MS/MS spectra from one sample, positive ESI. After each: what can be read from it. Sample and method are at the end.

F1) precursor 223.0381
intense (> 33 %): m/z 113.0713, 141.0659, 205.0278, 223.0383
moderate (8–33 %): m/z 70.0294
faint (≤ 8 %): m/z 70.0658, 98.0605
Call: Best ion formula, uncertain: C6H11N2O5S+. It comes off at 42 s.
Structure candidates for C6H10N2O5S [M+H]+, most likely first: 2-(4-methyl-2,5-dioxoimidazolidin-1-yl)ethanesulfonic acid, CC1NC(=O)N(CCS(=O)(=O)O)C1=O 18%; none of these 82%
Peak formulas, by exact mass: 70.0294 C3H4NO+; 113.0713 C5H9N2O+; 141.0659 C6H9N2O2+ (loss of H2O3S); 205.0278 C6H9N2O4S+ (loss of H2O); 223.0383 precursor

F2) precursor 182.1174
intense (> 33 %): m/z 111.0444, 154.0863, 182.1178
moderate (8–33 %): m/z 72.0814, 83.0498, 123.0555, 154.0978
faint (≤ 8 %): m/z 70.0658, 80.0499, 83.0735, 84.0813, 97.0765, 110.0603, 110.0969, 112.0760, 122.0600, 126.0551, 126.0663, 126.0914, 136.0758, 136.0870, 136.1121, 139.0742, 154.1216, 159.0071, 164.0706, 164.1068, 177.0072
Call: Likely formula C10H15NO2 ([M+H]+, ion C10H16NO2+). It comes off at 43 s.
Structure candidates for C10H15NO2 [M+H]+, most likely first: 5-(1-Pyrrolidinylmethyl)-2-furanmethanol, OCc1ccc(CN2CCCC2)o1 9%; [5-[(but-3-enylamino)methyl]furan-2-yl]methanol, C=CCCNCc1ccc(CO)o1 9%; none of these 82%
Peak formulas, by exact mass: 70.0658 C4H8N+; 72.0814 C4H10N+; 83.0498 C5H7O+ (loss of C5H9NO); 111.0444 C6H7O2+ (loss of C4H9N); 126.0914 C7H12NO+ (loss of C3H4O); 136.0758 C8H10NO+ (loss of C2H6O); 136.1121 C9H14N+ (loss of CH2O2); 154.0863 C8H12NO2+ (loss of C2H4); 164.1068 C10H14NO+ (loss of H2O); 182.1178 precursor

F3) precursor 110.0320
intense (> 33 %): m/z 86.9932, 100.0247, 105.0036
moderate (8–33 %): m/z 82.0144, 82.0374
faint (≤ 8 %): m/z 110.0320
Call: No annotation. It comes off at 48 s.

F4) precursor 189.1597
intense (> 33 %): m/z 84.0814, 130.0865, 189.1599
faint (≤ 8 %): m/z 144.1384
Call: The ion is C9H21N2O2+. Class: Carboxylic acids and derivatives. It comes off at 54 s.
Peak formulas, by exact mass: 84.0814 C5H10N+; 130.0865 C6H12NO2+ (loss of C3H9N); 189.1599 precursor

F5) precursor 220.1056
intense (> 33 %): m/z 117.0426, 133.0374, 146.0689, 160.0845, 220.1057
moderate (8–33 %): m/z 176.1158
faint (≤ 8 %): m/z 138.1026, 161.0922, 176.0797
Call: Likely formula C9H15N3O2 ([M+Na]+, ion C9H15N3NaO2+). It comes off at 55 s.
Structure candidates for C9H15N3O2 [M+Na]+, most likely first: Hercynine, C[N+](C)(C)C(Cc1cnc[nH]1)C(=O)[O-] 35%; 2-[ethyl(methyl)amino]-3-(1H-imidazol-5-yl)propanoic acid, CCN(C)C(Cc1cnc[nH]1)C(=O)O 10%; none of these 55%
Peak formulas, by exact mass: 117.0426 C5H6N2Na+; 133.0374 C5H6N2NaO+ (loss of C4H9NO); 138.1026 C7H12N3+ (loss of C2H3NaO2); 146.0689 C6H9N3Na+ (loss of C3H6O2); 160.0845 C7H11N3Na+ (loss of C2H4O2); 176.0797 C7H11N3NaO+ (loss of C2H4O); 176.1158 C8H15N3Na+ (loss of CO2); 220.1057 precursor

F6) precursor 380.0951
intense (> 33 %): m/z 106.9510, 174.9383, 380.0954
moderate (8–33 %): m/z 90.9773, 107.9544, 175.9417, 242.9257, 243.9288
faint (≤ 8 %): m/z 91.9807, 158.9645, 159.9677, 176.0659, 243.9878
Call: No annotation. It comes off at 61 s.

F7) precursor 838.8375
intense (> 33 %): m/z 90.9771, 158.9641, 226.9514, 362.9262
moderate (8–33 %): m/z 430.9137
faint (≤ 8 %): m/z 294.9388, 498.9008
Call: Unassigned. It comes off at 63 s.

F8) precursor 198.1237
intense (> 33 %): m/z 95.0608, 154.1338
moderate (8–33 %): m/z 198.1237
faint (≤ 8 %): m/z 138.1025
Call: The ion is C9H16N3O2+. It comes off at 67 s.
Structure candidates for C9H15N3O2 [M+H]+, most likely first: Hercynine, C[N+](C)(C)C(Cc1cnc[nH]1)C(=O)[O-] 36%; none of these 64%
Peak formulas, by exact mass: 95.0608 C5H7N2+; 154.1338 C8H16N3+ (loss of CO2); 198.1237 precursor

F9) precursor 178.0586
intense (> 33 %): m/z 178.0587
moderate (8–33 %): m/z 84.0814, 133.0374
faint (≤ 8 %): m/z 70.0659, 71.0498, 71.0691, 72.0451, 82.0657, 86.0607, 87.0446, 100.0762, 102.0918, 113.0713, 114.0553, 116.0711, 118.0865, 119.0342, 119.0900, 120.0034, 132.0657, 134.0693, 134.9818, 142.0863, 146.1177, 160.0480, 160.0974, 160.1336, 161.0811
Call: Likely formula C6H9N3O2 ([M+Na]+, ion C6H9N3NaO2+). It comes off at 69 s.
Structure candidates for C6H9N3O2 [M+Na]+, most likely first: histidine, NC(Cc1c[nH]cn1)C(=O)O 25%; 3-(1-Pyrazolyl)-alanine, NC(Cn1cccn1)C(=O)O 3%; none of these 72%
Peak formulas, by exact mass: 70.0659 C4H8N+; 71.0498 C4H7O+; 72.0451 C3H6NO+; 82.0657 C5H8N+ (loss of CHN2NaO2); 86.0607 C4H8NO+ (loss of C2HN2NaO); 87.0446 C4H7O2+ (loss of C2H2N3Na); 113.0713 C5H9N2O+ (loss of CNNaO); 114.0553 C5H8NO2+ (loss of CHN2Na); 133.0374 C5H6N2NaO+ (loss of CH3NO); 134.0693 C5H9N3Na+ (loss of CO2); 160.0480 C6H7N3NaO+ (loss of H2O); 178.0587 precursor

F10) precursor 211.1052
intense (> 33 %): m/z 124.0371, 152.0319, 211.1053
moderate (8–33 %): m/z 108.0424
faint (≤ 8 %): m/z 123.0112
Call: Likely formula C8H16N2O3 ([M+Na]+, ion C8H16N2NaO3+). Class: Carboxylic acids and derivatives. It comes off at 72 s.
Structure candidates for C8H16N2O3 [M+Na]+, most likely first: DIBOA tetrahexose, C[N+](C)(C)C(CCC(N)=O)C(=O)[O-] 25%; none of these 75%
Peak formulas, by exact mass: 108.0424 C4H7NNaO+; 124.0371 C4H7NNaO2+ (loss of C4H9NO); 152.0319 C5H7NNaO3+ (loss of C3H9N); 211.1053 precursor

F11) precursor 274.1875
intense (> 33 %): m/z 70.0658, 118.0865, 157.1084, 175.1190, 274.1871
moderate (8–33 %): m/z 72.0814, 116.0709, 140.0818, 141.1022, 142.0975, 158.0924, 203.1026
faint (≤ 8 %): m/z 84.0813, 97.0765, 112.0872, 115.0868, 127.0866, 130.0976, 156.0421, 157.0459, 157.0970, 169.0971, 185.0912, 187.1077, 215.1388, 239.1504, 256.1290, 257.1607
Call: Likely formula C11H23N5O3 ([M+H]+, ion C11H24N5O3+). Class: Carboxylic acids and derivatives. It comes off at 72 s.
Structure candidates for C11H23N5O3 [M+H]+, most likely first: Arg-Val, CC(C)C(NC(=O)C(N)CCCNC(=N)N)C(=O)O 14%; none of these 86%
Peak formulas, by exact mass: 70.0658 C4H8N+; 72.0814 C4H10N+; 84.0813 C5H10N+; 97.0765 C5H9N2+; 112.0872 C5H10N3+; 115.0868 C5H11N2O+; 116.0709 C5H10NO2+; 118.0865 C5H12NO2+; 130.0976 C5H12N3O+; 140.0818 C6H10N3O+; 141.1022 C7H13N2O+; 142.0975 C6H12N3O+; 157.0970 C7H13N2O2+; 157.1084 C6H13N4O+; 158.0924 C6H12N3O2+; 169.0971 C8H13N2O2+; 175.1190 C6H15N4O2+ (loss of C5H9NO); 187.1077 C8H15N2O3+ (loss of C3H9N3); 257.1607 C11H21N4O3+ (loss of NH3); 274.1871 precursor

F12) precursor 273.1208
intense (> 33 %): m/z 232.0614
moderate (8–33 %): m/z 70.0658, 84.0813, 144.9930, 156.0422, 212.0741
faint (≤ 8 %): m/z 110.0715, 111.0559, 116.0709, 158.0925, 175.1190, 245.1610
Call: No confident match or formula. It comes off at 73 s.

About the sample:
Source given for the study: Streptomyces
Mass spectrometer: Q Exactive
Extract: methanol
Genotype: wild type
Medium: SY
Project: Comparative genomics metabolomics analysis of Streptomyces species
